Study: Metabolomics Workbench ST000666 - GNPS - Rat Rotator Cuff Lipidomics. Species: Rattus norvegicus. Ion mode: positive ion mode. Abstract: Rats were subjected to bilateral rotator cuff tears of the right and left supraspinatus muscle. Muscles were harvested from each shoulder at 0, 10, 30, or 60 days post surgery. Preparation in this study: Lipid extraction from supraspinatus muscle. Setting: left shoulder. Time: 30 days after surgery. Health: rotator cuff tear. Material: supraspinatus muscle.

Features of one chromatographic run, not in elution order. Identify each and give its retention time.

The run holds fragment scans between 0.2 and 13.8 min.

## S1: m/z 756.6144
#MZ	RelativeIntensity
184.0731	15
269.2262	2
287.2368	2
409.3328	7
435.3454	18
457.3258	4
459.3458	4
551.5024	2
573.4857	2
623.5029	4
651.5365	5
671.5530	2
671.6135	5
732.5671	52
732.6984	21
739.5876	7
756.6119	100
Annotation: Level 3: TG 44:6 | C47H78O6 | [M+NH4]+. Elutes at 8.6 min.
Assigned peaks: 756.6119 = C47H82NO6+ (precursor); 739.5876 = C47H79O6+ loss of NH3; 651.5365 = C43H71O4+; 623.5029 = C41H67O4+; 459.3458 = C29H47O4+; 435.3454 = C27H47O4+; 409.3328 = C25H45O4+

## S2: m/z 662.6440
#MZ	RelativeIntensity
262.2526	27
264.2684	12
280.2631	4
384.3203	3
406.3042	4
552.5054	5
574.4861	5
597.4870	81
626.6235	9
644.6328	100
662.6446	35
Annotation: Ion C43H84NO3+, likely [M+H]+ of C43H83NO3; structure open. Elutes at 8.7 min.
Assigned peaks: 662.6446 = C43H84NO3+ (precursor); 644.6328 = C43H82NO2+ loss of H2O; 626.6235 = C43H80NO+ loss of 2 H2O; 264.2684 = C18H34N+; 262.2526 = C18H32N+

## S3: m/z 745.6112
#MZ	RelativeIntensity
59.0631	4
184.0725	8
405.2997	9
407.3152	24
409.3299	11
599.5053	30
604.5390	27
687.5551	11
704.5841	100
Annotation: The ion is C45H81N2O6+. This ion alone may not settle the call. Elutes at 8.3 min.
Assigned peaks: 704.5841 = C43H78NO6+ loss of C2H3N; 687.5551 = C43H75O6+ loss of C2H6N2; 599.5053 = C39H67O4+; 407.3152 = C25H43O4+; 405.2997 = C25H41O4+

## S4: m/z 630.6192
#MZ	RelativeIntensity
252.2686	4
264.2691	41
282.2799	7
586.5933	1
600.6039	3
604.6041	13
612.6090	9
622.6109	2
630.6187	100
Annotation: The ion is C42H80NO2+. Elutes at 8.5 min.
Assigned peaks: 630.6187 = C42H80NO2+ (precursor); 612.6090 = C42H78NO+ loss of H2O; 604.6041 = C40H78NO2+ loss of C2H2; 282.2799 = C18H36NO+; 264.2691 = C18H34N+; 252.2686 = C17H34N+

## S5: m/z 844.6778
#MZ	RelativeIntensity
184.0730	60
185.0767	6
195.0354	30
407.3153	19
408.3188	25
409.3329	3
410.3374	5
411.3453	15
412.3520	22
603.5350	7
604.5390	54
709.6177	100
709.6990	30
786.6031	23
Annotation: Level 3: PC 40:1 | C48H94NO8P | [M+H]+. Elutes at 8.9 min.
Assigned peaks: 786.6031 = C44H85NO8P+ loss of C4H10; 709.6177 = C47H81O4+; 603.5350 = C39H71O4+; 411.3453 = C25H47O4+; 407.3153 = C25H43O4+; 184.0730 = C5H15NO4P+

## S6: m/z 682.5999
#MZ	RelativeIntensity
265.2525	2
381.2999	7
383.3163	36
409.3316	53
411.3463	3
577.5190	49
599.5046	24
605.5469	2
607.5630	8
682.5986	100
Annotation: Ion C41H80NO6+, likely [M+NH4]+ of C41H76O6; structure open. Elutes at 8.8 min.
Assigned peaks: 682.5986 = C41H80NO6+ (precursor); 577.5190 = C37H69O4+; 411.3463 = C25H47O4+; 409.3316 = C25H45O4+; 383.3163 = C23H43O4+; 381.2999 = C23H41O4+

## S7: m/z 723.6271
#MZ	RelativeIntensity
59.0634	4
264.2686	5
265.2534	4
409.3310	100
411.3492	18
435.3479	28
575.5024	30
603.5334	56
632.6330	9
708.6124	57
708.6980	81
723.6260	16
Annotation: The ion is C43H83N2O6+. This ion alone may not settle the call. Elutes at 8.8 min.
Assigned peaks: 723.6260 = C43H83N2O6+ (precursor); 632.6330 = C42H82NO2+ loss of CHNO4; 435.3479 = C27H47O4+; 411.3492 = C25H47O4+; 409.3310 = C25H45O4+; 264.2686 = C18H34N+

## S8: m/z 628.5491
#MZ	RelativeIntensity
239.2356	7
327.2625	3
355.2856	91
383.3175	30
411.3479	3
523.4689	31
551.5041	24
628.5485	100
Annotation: Ion C37H74NO6+, likely [M+NH4]+ of C37H70O6; structure open. Elutes at 8.3 min.
Assigned peaks: 628.5485 = C37H74NO6+ (precursor); 551.5041 = C35H67O4+ loss of C2H7NO2; 383.3175 = C23H43O4+; 355.2856 = C21H39O4+

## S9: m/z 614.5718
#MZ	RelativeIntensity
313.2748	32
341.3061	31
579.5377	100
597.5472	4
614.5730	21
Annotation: Ion formula probably C37H76NO5+. Elutes at 8.4 min.
Assigned peaks: 614.5730 = C37H76NO5+ (precursor); 579.5377 = C37H71O4+ loss of H2O + NH3; 341.3061 = C21H41O3+; 313.2748 = C19H37O3+

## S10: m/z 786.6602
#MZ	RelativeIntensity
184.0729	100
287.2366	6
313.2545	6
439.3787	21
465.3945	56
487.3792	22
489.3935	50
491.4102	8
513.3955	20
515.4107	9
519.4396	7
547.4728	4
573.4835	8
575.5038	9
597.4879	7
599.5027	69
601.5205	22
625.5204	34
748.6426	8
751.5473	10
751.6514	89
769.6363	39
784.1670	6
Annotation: Formula only (level 4): ion C49H88NO6+; adduct uncertain. Elutes at 9.2 min.
Assigned peaks: 769.6363 = C49H85O6+ loss of NH3; 751.6514 = C49H85NO4+•; 748.6426 = C46H86NO6+ loss of C3H2; 625.5204 = C41H69O4+; 601.5205 = C39H69O4+; 599.5027 = C39H67O4+; 597.4879 = C39H65O4+; 575.5038 = C37H67O4+; 547.4728 = C35H63O4+; 519.4396 = C33H59O4+; 515.4107 = C33H55O4+; 513.3955 = C33H53O4+; 491.4102 = C31H55O4+; 489.3935 = C31H53O4+; 487.3792 = C31H51O4+; 465.3945 = C29H53O4+; 439.3787 = C27H51O4+; 313.2545 = C22H33O+; 287.2366 = C20H31O+; 184.0729 = C9H12O4+•

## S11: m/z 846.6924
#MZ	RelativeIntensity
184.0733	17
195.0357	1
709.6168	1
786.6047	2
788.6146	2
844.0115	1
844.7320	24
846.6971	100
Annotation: [M+H]+ of PC 40:0, C48H96NO8P (rule-based lipid annotation). Elutes at 8.9 min.
Assigned peaks: 846.6971 = C48H97NO8P+ (precursor); 788.6146 = C44H87NO8P+ loss of C4H10; 709.6168 = C47H81O4+; 184.0733 = C5H15NO4P+

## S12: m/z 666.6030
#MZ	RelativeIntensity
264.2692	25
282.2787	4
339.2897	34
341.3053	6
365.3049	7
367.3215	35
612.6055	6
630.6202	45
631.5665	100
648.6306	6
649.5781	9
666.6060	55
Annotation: The ion is C41H80NO5+. Likely class: Glycerolipids. Elutes at 8.5 min.
Assigned peaks: 666.6060 = C41H80NO5+ (precursor); 649.5781 = C41H77O5+ loss of NH3; 631.5665 = C41H75O4+ loss of H2O + NH3; 367.3215 = C23H43O3+; 365.3049 = C23H41O3+; 341.3053 = C21H41O3+; 339.2897 = C21H39O3+; 282.2787 = C18H36NO+; 264.2692 = C18H34N+

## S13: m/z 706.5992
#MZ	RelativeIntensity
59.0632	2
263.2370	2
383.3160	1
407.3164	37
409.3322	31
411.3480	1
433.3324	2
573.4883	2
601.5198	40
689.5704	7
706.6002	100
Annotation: Ion C43H80NO6+, likely [M+NH4]+ of C43H76O6; structure open. Likely class: Glycerolipids. Elutes at 8.6 min.
Assigned peaks: 706.6002 = C43H80NO6+ (precursor); 689.5704 = C43H77O6+ loss of NH3; 601.5198 = C39H69O4+; 573.4883 = C37H65O4+; 433.3324 = C27H45O4+; 409.3322 = C25H45O4+; 407.3164 = C25H43O4+; 263.2370 = C18H31O+

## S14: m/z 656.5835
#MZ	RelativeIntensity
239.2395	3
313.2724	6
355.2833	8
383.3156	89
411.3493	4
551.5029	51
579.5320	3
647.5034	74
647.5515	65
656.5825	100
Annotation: Ion C39H78NO6+, likely [M+NH4]+ of C39H74O6; structure open. Elutes at 8.8 min.
Assigned peaks: 656.5825 = C39H78NO6+ (precursor); 551.5029 = C35H67O4+; 411.3493 = C25H47O4+; 383.3156 = C23H43O4+; 355.2833 = C21H39O4+; 313.2724 = C19H37O3+
